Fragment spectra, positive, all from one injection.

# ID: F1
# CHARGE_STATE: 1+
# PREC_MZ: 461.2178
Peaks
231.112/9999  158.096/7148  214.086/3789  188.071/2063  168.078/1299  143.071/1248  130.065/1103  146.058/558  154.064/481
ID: The ion is C26H29N4O4+. Eluted at 332 s.
Peaks:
- 130.065 = C9H8N+
- 143.071 = C7H11O3+
- 154.064 = C11H8N+
- 158.096 = C11H12N+
- 168.078 = C9H12O3+•
- 188.071 = C11H10NO2+
- 214.086 = C13H12NO2+
- 231.112 = C13H15N2O2+

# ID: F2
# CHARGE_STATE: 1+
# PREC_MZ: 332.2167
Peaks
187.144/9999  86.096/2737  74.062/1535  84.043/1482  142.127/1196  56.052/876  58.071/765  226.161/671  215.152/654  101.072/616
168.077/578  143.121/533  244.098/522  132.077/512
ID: The ion is C15H30N3O5+. Eluted at 333 s.
Chance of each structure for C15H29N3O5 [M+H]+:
- Thr-Ile-Val, CCC(C)C(NC(=O)C(N)C(C)O)C(=O)NC(C(=O)O)C(C)C: 14%
- Thr-Leu-Val, CC(C)CC(NC(=O)C(N)C(C)O)C(=O)NC(C(=O)O)C(C)C: 9%
- Leu-Thr-Val, CC(C)CC(N)C(=O)NC(C(=O)NC(C(=O)O)C(C)C)C(C)O: 5%
- something else: 72%
Peaks:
- 86.096 = C5H12N+
- 101.072 = C4H9N2O+
- 132.077 = C4H10N3O2+
- 168.077 = C7H10N3O2+
- 187.144 = C9H19N2O2+

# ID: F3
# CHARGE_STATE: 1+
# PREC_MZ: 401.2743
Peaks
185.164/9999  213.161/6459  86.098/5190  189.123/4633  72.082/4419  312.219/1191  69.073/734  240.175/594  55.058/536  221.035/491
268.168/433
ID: Likely formula C19H36N4O5 ([M+H]+, ion C19H37N4O5+). Class: Polypeptides. Eluted at 337 s.
Peaks:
- 185.164 = C10H21N2O+
- 189.123 = C8H17N2O3+
- 213.161 = C11H21N2O2+
- 240.175 = C17H22N+

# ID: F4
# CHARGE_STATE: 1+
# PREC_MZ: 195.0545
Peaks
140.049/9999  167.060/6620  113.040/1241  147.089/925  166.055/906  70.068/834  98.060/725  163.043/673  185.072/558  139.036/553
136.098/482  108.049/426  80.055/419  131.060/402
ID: The ion is C12H7N2O+. Another ion of the same compound would help confirm this. Eluted at 338 s.
Peaks:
- 113.040 = C9H5+
- 140.049 = C10H6N+
- 167.060 = C11H7N2+

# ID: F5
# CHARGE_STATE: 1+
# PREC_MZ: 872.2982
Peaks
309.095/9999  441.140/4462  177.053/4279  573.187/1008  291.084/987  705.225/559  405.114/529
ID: Likely formula C35H50O24 ([M+NH4]+, ion C35H54NO24+). Class: Cinnamic acids and derivatives. Eluted at 339 s.
Peaks:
- 309.095 = C15H17O7+
- 405.114 = C27H17O4+
- 441.140 = C20H25O11+
- 573.187 = C18H37O20+

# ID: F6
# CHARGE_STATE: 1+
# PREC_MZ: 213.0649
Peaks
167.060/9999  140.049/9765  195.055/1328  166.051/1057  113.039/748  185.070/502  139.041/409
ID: Likely formula C12H8N2O2 ([M+H]+, ion C12H9N2O2+). Eluted at 340 s.
Peaks:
- 113.039 = C9H5+
- 140.049 = C10H6N+
- 167.060 = C11H7N2+
- 195.055 = C12H7N2O+

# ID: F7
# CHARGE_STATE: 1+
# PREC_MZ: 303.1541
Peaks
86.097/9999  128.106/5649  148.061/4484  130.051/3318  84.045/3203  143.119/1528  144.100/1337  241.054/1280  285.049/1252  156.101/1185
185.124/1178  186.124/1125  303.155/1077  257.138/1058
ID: Likely formula C13H22N2O6 ([M+H]+, ion C13H23N2O6+). Eluted at 340 s.
Peaks:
- 84.045 = C4H6NO+
- 86.097 = C5H12N+
- 130.051 = C5H8NO3+
- 143.119 = C7H15N2O+
- 148.061 = C5H10NO4+
- 156.101 = C8H14NO2+
- 303.155 = C13H23N2O6+ (precursor)

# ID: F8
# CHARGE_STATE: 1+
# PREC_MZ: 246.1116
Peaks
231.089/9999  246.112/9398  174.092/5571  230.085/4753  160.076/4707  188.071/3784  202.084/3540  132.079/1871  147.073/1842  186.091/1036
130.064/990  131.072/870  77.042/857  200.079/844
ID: The ion is C14H16NO3+. Eluted at 345 s.
Peaks:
- 130.064 = C9H8N+
- 160.076 = C10H10NO+
- 174.092 = C11H12NO+
- 186.091 = C12H12NO+
- 188.071 = C11H10NO2+
- 231.089 = C13H13NO3+•
- 246.112 = C14H16NO3+ (precursor)

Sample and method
Source given for the study: vinegar
Instrument: Agilent 5977B,  TripleTOF5600
This injection: material: commercial vinegar
Data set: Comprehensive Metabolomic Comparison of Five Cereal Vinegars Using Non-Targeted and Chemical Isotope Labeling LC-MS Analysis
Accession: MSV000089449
